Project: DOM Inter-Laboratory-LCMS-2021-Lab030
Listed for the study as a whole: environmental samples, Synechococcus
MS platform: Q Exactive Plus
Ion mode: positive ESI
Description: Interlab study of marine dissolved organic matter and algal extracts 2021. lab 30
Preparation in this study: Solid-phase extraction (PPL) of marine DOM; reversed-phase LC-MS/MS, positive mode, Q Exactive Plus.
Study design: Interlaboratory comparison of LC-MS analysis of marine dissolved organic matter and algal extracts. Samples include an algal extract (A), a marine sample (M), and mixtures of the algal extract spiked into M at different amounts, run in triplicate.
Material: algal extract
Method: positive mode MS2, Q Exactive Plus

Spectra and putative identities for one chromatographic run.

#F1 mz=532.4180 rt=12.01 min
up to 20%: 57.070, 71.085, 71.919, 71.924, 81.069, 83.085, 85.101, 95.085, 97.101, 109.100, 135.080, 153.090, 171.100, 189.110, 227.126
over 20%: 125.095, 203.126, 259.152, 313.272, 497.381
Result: Likely formula C29H54O7 ([M+NH4]+, ion C29H58NO7+). Confidence 0.99.
Possible structures for C29H54O7 [M+NH4]+ (probability): CCCCCCCCCCCCCCCC(=O)OCC(CO)OC(=O)CCCCCCCC(=O)OC (in silico) 5%; CCCCCCCCCCCCCCCC(=O)OC(CO)COC(=O)CCCCCCCC(=O)OC (in silico) 5%; none of these 90%
Fragment ions: 57.070 = C4H9+; 71.085 = C5H11+; 83.085 = C6H11+; 85.101 = C6H13+; 95.085 = C7H11+; 97.101 = C7H13+; 125.095 = C8H13O+; 153.090 = C9H13O2+; 171.100 = C9H15O3+; 189.110 = C9H17O4+; 203.126 = C10H19O4+; 227.126 = C12H19O4+; 259.152 = C13H23O5+; 313.272 = C19H37O3+; 497.381 = C29H53O6+ loss of H2O + NH3

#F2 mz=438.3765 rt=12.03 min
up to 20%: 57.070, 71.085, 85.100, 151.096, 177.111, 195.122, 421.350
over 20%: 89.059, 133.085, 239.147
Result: Likely formula C23H48O6 ([M+NH4]+, ion C23H52NO6+). Likely class: Organooxygen compounds. Confidence 0.96.
Possible structures for C23H48O6 [M+NH4]+ (probability): 2-[2-[2-[2-(2-tridecoxyethoxy)ethoxy]ethoxy]ethoxy]ethanol, CCCCCCCCCCCCCOCCOCCOCCOCCOCCO 22%; CCCCCCCCCCCC(C)OCCOCCOCCOCCOCCO (in silico) 5%; none of these 73%
Fragment ions: 57.070 = C4H9+; 71.085 = C5H11+; 85.100 = C6H13+; 151.096 = C6H15O4+; 195.122 = C8H19O5+; 239.147 = C10H23O6+; 421.350 = C23H49O6+ loss of NH3

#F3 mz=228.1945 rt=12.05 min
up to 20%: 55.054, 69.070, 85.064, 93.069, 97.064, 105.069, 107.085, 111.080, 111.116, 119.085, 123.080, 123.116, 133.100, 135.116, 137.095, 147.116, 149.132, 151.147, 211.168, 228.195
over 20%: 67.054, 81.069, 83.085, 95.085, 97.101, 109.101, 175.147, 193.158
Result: Ion formula C13H26NO2+; adduct and structure open. Likely class: Fatty Acyls. Confidence 1.00.
Fragment ions: 55.054 = C4H7+; 67.054 = C5H7+; 69.070 = C5H9+; 81.069 = C6H9+; 83.085 = C6H11+; 85.064 = C5H9O+; 93.069 = C7H9+; 95.085 = C7H11+; 97.064 = C6H9O+; 97.101 = C7H13+; 105.069 = C8H9+; 107.085 = C8H11+; 109.101 = C8H13+; 111.080 = C7H11O+; 111.116 = C8H15+; 119.085 = C9H11+; 123.080 = C8H11O+; 123.116 = C9H15+; 133.100 = C10H13+ loss of C3H13NO2; 135.116 = C10H15+ loss of C3H11NO2; 147.116 = C11H15+ loss of C2H11NO2; 149.132 = C11H17+ loss of C2H9NO2; 151.147 = C11H19+ loss of C2H7NO2; 175.147 = C13H19+ loss of 2 H2O + NH3; 193.158 = C13H21O+ loss of H2O + NH3; 211.168 = C13H23O2+ loss of NH3; 228.195 = C13H26NO2+ precursor

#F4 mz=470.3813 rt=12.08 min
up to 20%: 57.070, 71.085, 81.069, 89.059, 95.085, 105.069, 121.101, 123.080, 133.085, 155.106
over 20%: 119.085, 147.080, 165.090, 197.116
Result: Ion formula C27H52NO5+; adduct and structure open. Confidence 1.00.
Fragment ions: 57.070 = C4H9+; 71.085 = C5H11+; 81.069 = C6H9+; 95.085 = C7H11+; 105.069 = C8H9+; 119.085 = C9H11+; 121.101 = C9H13+; 123.080 = C8H11O+; 147.080 = C10H11O+; 155.106 = C9H15O2+; 165.090 = C10H13O2+; 197.116 = C11H17O3+

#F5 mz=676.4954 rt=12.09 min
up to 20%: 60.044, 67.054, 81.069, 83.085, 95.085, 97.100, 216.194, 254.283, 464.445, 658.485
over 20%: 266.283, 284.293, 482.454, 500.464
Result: Likely formula C36H69NO10 ([M+H]+, ion C36H70NO10+). Confidence 0.96.
Possible structures for C36H69NO10 [M+H]+ (probability): CCCCCCCCCCCCCCCC(O)C(COC1OC(C(=O)O)C(O)C(O)C1O)NC(=O)C(O)CCCCCCCCCC (in silico) 19%; none of these 81%
Fragment ions: 60.044 = C2H6NO+; 67.054 = C5H7+; 81.069 = C6H9+; 95.085 = C7H11+; 216.194 = C12H26NO2+; 266.283 = C18H36N+; 284.293 = C18H38NO+; 464.445 = C30H58NO2+; 482.454 = C30H60NO3+; 500.464 = C30H62NO4+; 658.485 = C36H68NO9+ loss of H2O

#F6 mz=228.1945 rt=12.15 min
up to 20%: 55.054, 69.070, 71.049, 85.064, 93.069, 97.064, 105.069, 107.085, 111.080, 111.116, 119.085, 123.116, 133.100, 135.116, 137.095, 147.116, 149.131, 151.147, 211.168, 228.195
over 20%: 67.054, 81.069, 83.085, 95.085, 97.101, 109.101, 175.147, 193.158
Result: Ion formula C13H26NO2+; adduct and structure open. Likely class: Fatty Acyls. Confidence 1.00.
Fragment ions: 55.054 = C4H7+; 67.054 = C5H7+; 69.070 = C5H9+; 71.049 = C4H7O+; 81.069 = C6H9+; 83.085 = C6H11+; 85.064 = C5H9O+; 93.069 = C7H9+; 95.085 = C7H11+; 97.064 = C6H9O+; 97.101 = C7H13+; 105.069 = C8H9+; 107.085 = C8H11+; 109.101 = C8H13+; 111.080 = C7H11O+; 111.116 = C8H15+; 119.085 = C9H11+; 123.116 = C9H15+; 133.100 = C10H13+ loss of C3H13NO2; 135.116 = C10H15+ loss of C3H11NO2; 147.116 = C11H15+ loss of C2H11NO2; 149.131 = C11H17+ loss of C2H9NO2; 151.147 = C11H19+ loss of C2H7NO2; 175.147 = C13H19+ loss of 2 H2O + NH3; 193.158 = C13H21O+ loss of H2O + NH3; 211.168 = C13H23O2+ loss of NH3; 228.195 = C13H26NO2+ precursor

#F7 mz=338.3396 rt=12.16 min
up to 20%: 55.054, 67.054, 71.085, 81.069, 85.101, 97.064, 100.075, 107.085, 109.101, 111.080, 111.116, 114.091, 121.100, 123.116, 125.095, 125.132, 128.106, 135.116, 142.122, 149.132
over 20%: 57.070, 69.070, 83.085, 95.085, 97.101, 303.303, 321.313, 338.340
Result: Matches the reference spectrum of FA 22:1 amide: C22H43NO, ion [M+H]+. The chain is known only by its carbons and double bonds.
Fragment ions: 55.054 = C4H7+; 57.070 = C4H9+; 67.054 = C5H7+; 69.070 = C5H9+; 71.085 = C5H11+; 81.069 = C6H9+; 83.085 = C6H11+; 85.101 = C6H13+; 95.085 = C7H11+; 97.064 = C6H9O+; 97.101 = C7H13+; 100.075 = C5H10NO+; 107.085 = C8H11+; 109.101 = C8H13+; 111.080 = C7H11O+; 111.116 = C8H15+; 114.091 = C6H12NO+; 121.100 = C9H13+; 123.116 = C9H15+; 125.095 = C8H13O+; 125.132 = C9H17+; 128.106 = C7H14NO+; 135.116 = C10H15+; 142.122 = C8H16NO+; 149.132 = C11H17+; 303.303 = C22H39+ loss of H2O + NH3; 321.313 = C22H41O+ loss of NH3; 338.340 = C22H44NO+ precursor

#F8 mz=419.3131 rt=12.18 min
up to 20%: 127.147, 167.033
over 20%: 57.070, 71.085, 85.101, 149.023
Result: Formula only (level 4): ion C26H43O4+; adduct uncertain.
Fragment ions: 57.070 = C4H9+; 71.085 = C5H11+; 85.101 = C6H13+; 127.147 = C9H19+; 149.023 = C8H5O3+; 167.033 = C8H7O4+

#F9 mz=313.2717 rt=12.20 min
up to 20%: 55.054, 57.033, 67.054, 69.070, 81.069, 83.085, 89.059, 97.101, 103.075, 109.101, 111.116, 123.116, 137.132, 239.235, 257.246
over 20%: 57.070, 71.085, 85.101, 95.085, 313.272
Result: Ion formula C19H37O3+; adduct and structure open. May be an in-source fragment. Confidence 1.00.
Fragment ions: 55.054 = C4H7+; 57.033 = C3H5O+; 57.070 = C4H9+; 67.054 = C5H7+; 69.070 = C5H9+; 71.085 = C5H11+; 81.069 = C6H9+; 83.085 = C6H11+; 85.101 = C6H13+; 95.085 = C7H11+; 97.101 = C7H13+; 103.075 = C5H11O2+; 109.101 = C8H13+; 111.116 = C8H15+; 123.116 = C9H15+; 137.132 = C10H17+; 239.235 = C16H31O+ loss of C3H6O2; 257.246 = C16H33O2+ loss of C3H4O; 313.272 = C19H37O3+ precursor

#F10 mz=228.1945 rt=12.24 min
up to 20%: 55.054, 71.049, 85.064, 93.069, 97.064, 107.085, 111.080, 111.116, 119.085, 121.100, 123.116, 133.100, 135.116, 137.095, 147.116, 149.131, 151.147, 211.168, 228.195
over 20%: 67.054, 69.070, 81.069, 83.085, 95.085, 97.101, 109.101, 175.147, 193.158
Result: Ion formula C13H26NO2+; adduct and structure open. Likely class: Fatty Acyls. Confidence 1.00.
Fragment ions: 55.054 = C4H7+; 67.054 = C5H7+; 69.070 = C5H9+; 71.049 = C4H7O+; 81.069 = C6H9+; 83.085 = C6H11+; 85.064 = C5H9O+; 93.069 = C7H9+; 95.085 = C7H11+; 97.064 = C6H9O+; 97.101 = C7H13+; 107.085 = C8H11+; 109.101 = C8H13+; 111.080 = C7H11O+; 111.116 = C8H15+; 119.085 = C9H11+; 121.100 = C9H13+; 123.116 = C9H15+; 133.100 = C10H13+ loss of C3H13NO2; 135.116 = C10H15+ loss of C3H11NO2; 147.116 = C11H15+ loss of C2H11NO2; 149.131 = C11H17+ loss of C2H9NO2; 151.147 = C11H19+ loss of C2H7NO2; 175.147 = C13H19+ loss of 2 H2O + NH3; 193.158 = C13H21O+ loss of H2O + NH3; 211.168 = C13H23O2+ loss of NH3; 228.195 = C13H26NO2+ precursor

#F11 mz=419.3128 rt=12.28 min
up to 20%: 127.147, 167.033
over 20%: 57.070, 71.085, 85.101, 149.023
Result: Precursor ion composition C26H43O4+; no structure assigned.
Fragment ions: 57.070 = C4H9+; 71.085 = C5H11+; 85.101 = C6H13+; 127.147 = C9H19+; 149.023 = C8H5O3+

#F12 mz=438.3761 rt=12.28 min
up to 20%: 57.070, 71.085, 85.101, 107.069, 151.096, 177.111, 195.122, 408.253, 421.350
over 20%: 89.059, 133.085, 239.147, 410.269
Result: Likely formula C23H48O6 ([M+NH4]+, ion C23H52NO6+). Confidence 0.90.
Possible structures for C23H48O6 [M+NH4]+ (probability): 2-[2-[2-[2-(2-tridecoxyethoxy)ethoxy]ethoxy]ethoxy]ethanol, CCCCCCCCCCCCCOCCOCCOCCOCCOCCO 20%; CCCCCCCCCCCC(C)OCCOCCOCCOCCOCCO (in silico) 11%; none of these 69%
Fragment ions: 57.070 = C4H9+; 71.085 = C5H11+; 85.101 = C6H13+; 151.096 = C6H15O4+; 195.122 = C8H19O5+; 239.147 = C10H23O6+; 421.350 = C23H49O6+ loss of NH3

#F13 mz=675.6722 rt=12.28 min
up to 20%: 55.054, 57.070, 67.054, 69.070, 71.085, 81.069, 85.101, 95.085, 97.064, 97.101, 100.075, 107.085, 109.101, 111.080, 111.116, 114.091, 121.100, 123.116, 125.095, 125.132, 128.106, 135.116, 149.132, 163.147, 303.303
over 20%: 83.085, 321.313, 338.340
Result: Ion formula C44H87N2O2+; adduct and structure open. Likely class: Fatty Acyls. Confidence 0.99.
Fragment ions: 57.070 = C4H9+; 69.070 = C5H9+; 71.085 = C5H11+; 81.069 = C6H9+; 83.085 = C6H11+; 85.101 = C6H13+; 95.085 = C7H11+; 97.101 = C7H13+; 100.075 = C5H10NO+; 107.085 = C8H11+; 109.101 = C8H13+; 111.080 = C7H11O+; 111.116 = C8H15+; 114.091 = C6H12NO+; 121.100 = C9H13+; 123.116 = C9H15+; 125.095 = C8H13O+; 125.132 = C9H17+; 128.106 = C7H14NO+; 135.116 = C10H15+; 149.132 = C11H17+; 163.147 = C12H19+; 303.303 = C22H39+; 321.313 = C22H41O+; 338.340 = C22H44NO+

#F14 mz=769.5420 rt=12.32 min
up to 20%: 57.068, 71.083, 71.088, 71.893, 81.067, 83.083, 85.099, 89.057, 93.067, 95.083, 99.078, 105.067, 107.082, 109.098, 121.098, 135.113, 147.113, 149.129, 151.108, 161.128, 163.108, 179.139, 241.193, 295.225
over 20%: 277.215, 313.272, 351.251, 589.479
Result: No annotation.

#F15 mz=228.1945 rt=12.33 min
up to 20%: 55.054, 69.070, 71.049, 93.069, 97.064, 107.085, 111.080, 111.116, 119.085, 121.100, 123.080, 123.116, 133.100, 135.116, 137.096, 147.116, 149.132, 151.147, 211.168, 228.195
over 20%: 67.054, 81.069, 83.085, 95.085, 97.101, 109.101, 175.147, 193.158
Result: Ion formula C13H26NO2+; adduct and structure open. Confidence 1.00.
Fragment ions: 55.054 = C4H7+; 67.054 = C5H7+; 69.070 = C5H9+; 71.049 = C4H7O+; 81.069 = C6H9+; 83.085 = C6H11+; 93.069 = C7H9+; 95.085 = C7H11+; 97.064 = C6H9O+; 97.101 = C7H13+; 107.085 = C8H11+; 109.101 = C8H13+; 111.080 = C7H11O+; 111.116 = C8H15+; 119.085 = C9H11+; 121.100 = C9H13+; 123.080 = C8H11O+; 123.116 = C9H15+; 133.100 = C10H13+ loss of C3H13NO2; 135.116 = C10H15+ loss of C3H11NO2; 147.116 = C11H15+ loss of C2H11NO2; 149.132 = C11H17+ loss of C2H9NO2; 151.147 = C11H19+ loss of C2H7NO2; 175.147 = C13H19+ loss of 2 H2O + NH3; 193.158 = C13H21O+ loss of H2O + NH3; 211.168 = C13H23O2+ loss of NH3; 228.195 = C13H26NO2+ precursor

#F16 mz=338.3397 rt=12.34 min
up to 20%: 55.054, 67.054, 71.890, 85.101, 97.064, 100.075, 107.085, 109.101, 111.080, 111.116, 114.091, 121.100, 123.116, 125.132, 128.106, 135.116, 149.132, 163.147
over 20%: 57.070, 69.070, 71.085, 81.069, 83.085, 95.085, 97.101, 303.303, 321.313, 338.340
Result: [M+H]+ of FA 22:1 amide, C22H43NO; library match, given at the level the spectrum supports.
Fragment ions: 55.054 = C4H7+; 57.070 = C4H9+; 67.054 = C5H7+; 69.070 = C5H9+; 71.085 = C5H11+; 81.069 = C6H9+; 83.085 = C6H11+; 85.101 = C6H13+; 95.085 = C7H11+; 97.064 = C6H9O+; 97.101 = C7H13+; 100.075 = C5H10NO+; 107.085 = C8H11+; 109.101 = C8H13+; 111.080 = C7H11O+; 111.116 = C8H15+; 114.091 = C6H12NO+; 121.100 = C9H13+; 123.116 = C9H15+; 125.132 = C9H17+; 128.106 = C7H14NO+; 135.116 = C10H15+; 149.132 = C11H17+; 163.147 = C12H19+; 303.303 = C22H39+ loss of H2O + NH3; 321.313 = C22H41O+ loss of NH3; 338.340 = C22H44NO+ precursor

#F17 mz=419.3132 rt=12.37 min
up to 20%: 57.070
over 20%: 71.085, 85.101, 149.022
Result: Formula only (level 4): ion C26H43O4+; adduct uncertain.
Fragment ions: 57.070 = C4H9+; 71.085 = C5H11+; 85.101 = C6H13+; 149.022 = C8H5O3+

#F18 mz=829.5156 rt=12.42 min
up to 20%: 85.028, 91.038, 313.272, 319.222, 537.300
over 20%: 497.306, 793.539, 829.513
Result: No confident match or formula.

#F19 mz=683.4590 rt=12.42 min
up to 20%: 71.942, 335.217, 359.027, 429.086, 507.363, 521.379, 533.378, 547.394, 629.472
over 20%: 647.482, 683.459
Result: No annotation.

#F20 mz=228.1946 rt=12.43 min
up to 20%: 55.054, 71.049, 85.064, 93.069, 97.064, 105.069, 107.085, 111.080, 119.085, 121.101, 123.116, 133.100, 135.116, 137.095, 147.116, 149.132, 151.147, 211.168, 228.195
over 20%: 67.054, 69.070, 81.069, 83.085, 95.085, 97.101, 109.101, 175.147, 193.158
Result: Ion formula C13H26NO2+; adduct and structure open. Likely class: Fatty Acyls. Confidence 1.00.
Fragment ions: 55.054 = C4H7+; 67.054 = C5H7+; 69.070 = C5H9+; 71.049 = C4H7O+; 81.069 = C6H9+; 83.085 = C6H11+; 85.064 = C5H9O+; 93.069 = C7H9+; 95.085 = C7H11+; 97.064 = C6H9O+; 97.101 = C7H13+; 105.069 = C8H9+; 107.085 = C8H11+; 109.101 = C8H13+; 111.080 = C7H11O+; 119.085 = C9H11+; 121.101 = C9H13+; 123.116 = C9H15+; 133.100 = C10H13+ loss of C3H13NO2; 135.116 = C10H15+ loss of C3H11NO2; 147.116 = C11H15+ loss of C2H11NO2; 149.132 = C11H17+ loss of C2H9NO2; 151.147 = C11H19+ loss of C2H7NO2; 175.147 = C13H19+ loss of 2 H2O + NH3; 193.158 = C13H21O+ loss of H2O + NH3; 211.168 = C13H23O2+ loss of NH3; 228.195 = C13H26NO2+ precursor

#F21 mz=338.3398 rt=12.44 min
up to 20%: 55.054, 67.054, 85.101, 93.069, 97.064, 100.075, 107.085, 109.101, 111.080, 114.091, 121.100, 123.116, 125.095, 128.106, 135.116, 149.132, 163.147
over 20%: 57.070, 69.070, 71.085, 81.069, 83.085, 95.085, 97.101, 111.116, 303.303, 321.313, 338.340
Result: Ion formula C22H44NO+; adduct and structure open. May be an in-source fragment. Confidence 1.00.
Fragment ions: 55.054 = C4H7+; 57.070 = C4H9+; 67.054 = C5H7+; 69.070 = C5H9+; 71.085 = C5H11+; 81.069 = C6H9+; 83.085 = C6H11+; 85.101 = C6H13+; 93.069 = C7H9+; 95.085 = C7H11+; 97.064 = C6H9O+; 97.101 = C7H13+; 100.075 = C5H10NO+; 107.085 = C8H11+; 109.101 = C8H13+; 111.080 = C7H11O+; 111.116 = C8H15+; 114.091 = C6H12NO+; 121.100 = C9H13+; 123.116 = C9H15+; 125.095 = C8H13O+; 128.106 = C7H14NO+; 135.116 = C10H15+; 149.132 = C11H17+; 163.147 = C12H19+; 303.303 = C22H39+ loss of H2O + NH3; 321.313 = C22H41O+ loss of NH3; 338.340 = C22H44NO+ precursor

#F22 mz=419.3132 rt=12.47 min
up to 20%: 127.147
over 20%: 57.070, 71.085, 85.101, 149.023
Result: Level 4: C26H43O4+.
Fragment ions: 57.070 = C4H9+; 71.085 = C5H11+; 85.101 = C6H13+; 149.023 = C8H5O3+
